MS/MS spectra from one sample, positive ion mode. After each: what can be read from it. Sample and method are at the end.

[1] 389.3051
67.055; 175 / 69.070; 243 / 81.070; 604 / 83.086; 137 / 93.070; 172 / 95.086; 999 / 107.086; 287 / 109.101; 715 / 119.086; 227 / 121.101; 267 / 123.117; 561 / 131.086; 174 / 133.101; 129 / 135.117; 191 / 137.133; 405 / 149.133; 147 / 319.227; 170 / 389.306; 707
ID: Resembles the [M+H]+ spectrum of Alpha-Boswellic acid (CC1(C)CCC2(C)CCC3(C)C(=CCC4C5(C)CCC(O)C(C)(C(=O)O)C5CCC43C)C2C1, m/z 457.3676); the precursor differs by -C5H8. So [M+H]+ of C25H40O3. Treat the relationship as a lead only. Retention 7.6 min.
Peak formulas, by exact mass: 389.306: C25H41O3+ precursor; 149.133: C11H17+; 137.133: C10H17+; 133.101: C10H13+; 123.117: C9H15+; 119.086: C9H11+; 109.101: C8H13+; 107.086: C8H11+; 95.086: C7H11+; 93.070: C7H9+; 83.086: C6H11+; 81.070: C6H9+; 69.070: C5H9+; 67.055: C5H7+

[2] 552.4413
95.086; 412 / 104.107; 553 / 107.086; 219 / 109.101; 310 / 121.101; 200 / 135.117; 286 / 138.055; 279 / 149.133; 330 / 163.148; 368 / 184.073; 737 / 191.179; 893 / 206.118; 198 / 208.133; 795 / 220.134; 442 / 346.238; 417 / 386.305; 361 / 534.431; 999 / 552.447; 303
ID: The ion is best explained as C36H58NO3+. Retention 7.6 min.
Peak formulas, by exact mass: 552.447: C36H58NO3+ precursor; 534.431: C36H56NO2+ (loss of H2O); 386.305: C25H40NO2+; 346.238: C21H32NO3+; 220.134: C13H18NO2+; 208.133: C12H18NO2+; 206.118: C12H16NO2+; 191.179: C14H23+; 163.148: C12H19+; 149.133: C11H17+; 138.055: C7H8NO2+; 109.101: C8H13+; 107.086: C8H11+; 104.107: C5H14NO+; 95.086: C7H11+

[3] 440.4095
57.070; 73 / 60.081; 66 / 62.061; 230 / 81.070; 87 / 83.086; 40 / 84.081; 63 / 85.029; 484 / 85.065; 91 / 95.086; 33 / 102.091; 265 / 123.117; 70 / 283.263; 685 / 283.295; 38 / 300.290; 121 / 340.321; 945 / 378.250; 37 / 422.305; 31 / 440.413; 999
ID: No annotation. Retention 7.7 min.

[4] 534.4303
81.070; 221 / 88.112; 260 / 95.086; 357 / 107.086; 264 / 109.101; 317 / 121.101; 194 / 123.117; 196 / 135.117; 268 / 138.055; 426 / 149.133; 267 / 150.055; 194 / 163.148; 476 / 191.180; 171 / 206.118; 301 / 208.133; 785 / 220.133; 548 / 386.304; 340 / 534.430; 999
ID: Ion formula C36H56NO2+; adduct and structure open. Likely class: Prenol lipids. Retention 7.6 min.
Peak formulas, by exact mass: 534.430: C36H56NO2+ precursor; 386.304: C25H40NO2+; 220.133: C13H18NO2+; 208.133: C12H18NO2+; 206.118: C12H16NO2+; 191.180: C14H23+; 163.148: C12H19+; 150.055: C8H8NO2+; 149.133: C11H17+; 138.055: C7H8NO2+; 123.117: C9H15+; 109.101: C8H13+; 107.086: C8H11+; 95.086: C7H11+; 88.112: C5H14N+; 81.070: C6H9+

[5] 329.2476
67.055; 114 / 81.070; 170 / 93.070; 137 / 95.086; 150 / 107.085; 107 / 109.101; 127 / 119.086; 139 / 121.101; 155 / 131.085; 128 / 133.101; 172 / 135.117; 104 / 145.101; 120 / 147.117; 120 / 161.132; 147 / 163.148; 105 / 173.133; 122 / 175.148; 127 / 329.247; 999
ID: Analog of FA 22:5; mass difference -2.0157, -H2. Likely C22H32O2, observed as [M+H]+. Probably two fewer hydrogens (one more ring or double bond); the site is not known. The scaffold is a hypothesis. Retention 7.8 min.
Peak formulas, by exact mass: 329.247: C22H33O2+ precursor; 175.148: C13H19+; 173.133: C13H17+; 163.148: C12H19+; 161.132: C12H17+; 147.117: C11H15+; 145.101: C11H13+; 133.101: C10H13+; 131.085: C10H11+; 119.086: C9H11+; 109.101: C8H13+; 107.085: C8H11+; 95.086: C7H11+; 93.070: C7H9+; 81.070: C6H9+

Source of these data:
Source given for the study: environmental samples
Instrument: Q Exactive
This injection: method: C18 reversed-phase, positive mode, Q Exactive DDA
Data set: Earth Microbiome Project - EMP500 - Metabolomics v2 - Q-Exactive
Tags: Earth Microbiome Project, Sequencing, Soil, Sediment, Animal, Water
